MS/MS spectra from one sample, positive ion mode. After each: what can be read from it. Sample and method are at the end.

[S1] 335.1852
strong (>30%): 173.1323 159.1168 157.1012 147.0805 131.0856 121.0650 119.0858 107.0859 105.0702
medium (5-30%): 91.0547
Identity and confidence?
Composition C19H27O5+; not identified further. (p = 1.00). tR 6.5 min.
Assigned peaks: 91.0547 C7H7+; 105.0702 C8H9+; 107.0859 C8H11+; 119.0858 C9H11+; 121.0650 C8H9O+; 131.0856 C10H11+; 147.0805 C10H11O+; 157.1012 C12H13+; 159.1168 C12H15+; 173.1323 C13H17+

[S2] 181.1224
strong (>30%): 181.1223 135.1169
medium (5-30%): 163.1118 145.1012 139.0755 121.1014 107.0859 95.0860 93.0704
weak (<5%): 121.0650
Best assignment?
Neutral formula C11H16O2 ([M+H]+); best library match Dihydroactinidiolide, SMILES CC1(C)CCCC2(C)OC(=O)C=C12. tR 7.0 min.
Assigned peaks: 93.0704 C7H9+; 95.0860 C7H11+; 107.0859 C8H11+; 121.0650 C8H9O+; 121.1014 C9H13+; 135.1169 C10H15+; 139.0755 C8H11O2+; 145.1012 C11H13+; 163.1118 C11H15O+; 181.1223 precursor

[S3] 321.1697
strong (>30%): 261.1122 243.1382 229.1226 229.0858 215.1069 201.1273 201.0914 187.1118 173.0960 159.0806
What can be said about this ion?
Likely formula C18H24O5 ([M+H]+, ion C18H25O5+). (p = 0.74). tR 7.1 min.
Assigned peaks: 159.0806 C11H11O+; 173.0960 C12H13O+; 187.1118 C13H15O+; 201.0914 C13H13O2+; 201.1273 C14H17O+; 215.1069 C14H15O2+; 229.1226 C15H17O2+; 243.1382 C16H19O2+; 261.1122 C15H17O4+

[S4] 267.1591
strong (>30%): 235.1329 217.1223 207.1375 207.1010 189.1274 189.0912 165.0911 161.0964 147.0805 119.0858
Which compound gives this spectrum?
Composition C15H23O4+; not identified further. (p = 1.00). tR 7.1 min.
Assigned peaks: 119.0858 C9H11+; 147.0805 C10H11O+; 161.0964 C11H13O+; 165.0911 C10H13O2+; 189.0912 C12H13O2+; 189.1274 C13H17O+; 217.1223 C14H17O2+; 235.1329 C14H19O3+

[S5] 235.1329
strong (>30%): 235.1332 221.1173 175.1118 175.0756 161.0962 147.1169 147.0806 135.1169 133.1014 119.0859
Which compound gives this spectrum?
Composition C14H19O3+; not identified further. (p = 1.00). tR 7.2 min.
Assigned peaks: 119.0859 C9H11+; 133.1014 C10H13+; 135.1169 C10H15+; 147.0806 C10H11O+; 147.1169 C11H15+; 161.0962 C11H13O+; 175.0756 C11H11O2+; 175.1118 C12H15O+; 221.1173 C13H17O3+; 235.1332 precursor

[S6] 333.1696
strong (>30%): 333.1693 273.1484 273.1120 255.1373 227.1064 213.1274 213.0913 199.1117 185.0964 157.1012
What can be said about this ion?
Composition C19H25O5+; not identified further. (p = 0.99). tR 6.8 min.
Assigned peaks: 157.1012 C12H13+; 185.0964 C13H13O+; 199.1117 C14H15O+; 213.0913 C14H13O2+; 213.1274 C15H17O+; 227.1064 C15H15O2+; 273.1120 C16H17O4+; 273.1484 C17H21O3+; 333.1693 precursor

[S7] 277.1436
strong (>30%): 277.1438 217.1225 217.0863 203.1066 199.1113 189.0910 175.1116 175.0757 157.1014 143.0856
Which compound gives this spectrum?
Composition C16H21O4+; not identified further. (p = 1.00). tR 7.1 min.
Assigned peaks: 143.0856 C11H11+; 157.1014 C12H13+; 175.0757 C11H11O2+; 175.1116 C12H15O+; 189.0910 C12H13O2+; 199.1113 C14H15O+; 203.1066 C13H15O2+; 217.0863 C13H13O3+; 217.1225 C14H17O2+; 277.1438 precursor

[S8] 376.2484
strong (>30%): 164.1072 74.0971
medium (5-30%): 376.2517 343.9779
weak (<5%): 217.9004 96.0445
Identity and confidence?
Composition C22H34NO4+; not identified further. (p = 1.00). tR 6.7 min.
Assigned peaks: 74.0971 C4H12N+; 96.0445 C5H6NO+; 164.1072 C10H14NO+; 376.2517 precursor

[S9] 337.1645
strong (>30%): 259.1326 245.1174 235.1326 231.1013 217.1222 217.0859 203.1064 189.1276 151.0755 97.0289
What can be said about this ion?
Composition C18H25O6+; not identified further. (p = 1.00). tR 7.2 min.
Assigned peaks: 97.0289 C5H5O2+; 151.0755 C9H11O2+; 189.1276 C13H17O+; 203.1064 C13H15O2+; 217.0859 C13H13O3+; 217.1222 C14H17O2+; 231.1013 C14H15O3+; 235.1326 C14H19O3+; 245.1174 C15H17O3+

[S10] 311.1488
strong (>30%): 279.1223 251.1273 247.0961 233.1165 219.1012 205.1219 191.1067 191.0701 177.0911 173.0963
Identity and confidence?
Likely formula C16H22O6 ([M+H]+, ion C16H23O6+). (p = 0.91). tR 6.7 min.
Assigned peaks: 173.0963 C12H13O+; 177.0911 C11H13O2+; 191.0701 C11H11O3+; 191.1067 C12H15O2+; 205.1219 C13H17O2+; 219.1012 C13H15O3+

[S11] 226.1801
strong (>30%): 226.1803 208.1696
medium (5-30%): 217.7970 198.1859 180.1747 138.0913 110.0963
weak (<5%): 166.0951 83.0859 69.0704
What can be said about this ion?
Likely formula C13H23NO2 ([M+H]+, ion C13H24NO2+). (p = 0.85). tR 6.7 min.
Assigned peaks: 69.0704 C5H9+; 83.0859 C6H11+; 110.0963 C7H12N+; 138.0913 C8H12NO+; 180.1747 C12H22N+; 198.1859 C12H24NO+; 208.1696 C13H22NO+; 226.1803 precursor

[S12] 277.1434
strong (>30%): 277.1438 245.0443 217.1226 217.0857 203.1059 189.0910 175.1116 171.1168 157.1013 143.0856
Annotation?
Composition C16H21O4+; not identified further. (p = 1.00). tR 6.6 min.
Assigned peaks: 143.0856 C11H11+; 157.1013 C12H13+; 171.1168 C13H15+; 175.1116 C12H15O+; 189.0910 C12H13O2+; 217.0857 C13H13O3+; 217.1226 C14H17O2+; 277.1438 precursor

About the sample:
Source given for the study: environmental samples
MS platform: Q Exactive HF
Preparation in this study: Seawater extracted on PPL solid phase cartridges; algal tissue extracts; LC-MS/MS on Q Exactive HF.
Study design: Non-targeted LC-MS/MS of dissolved organic matter from kelp forest seawater (solid phase extracts) and of algal extracts from two sites. Water was sampled at benthos and mid-water positions along a series of numbered positions.
Run details: setting: kelp forest site 1; water position: Mid_water; extract: PPL solid phase extraction; material: seawater dissolved organic matter
Study: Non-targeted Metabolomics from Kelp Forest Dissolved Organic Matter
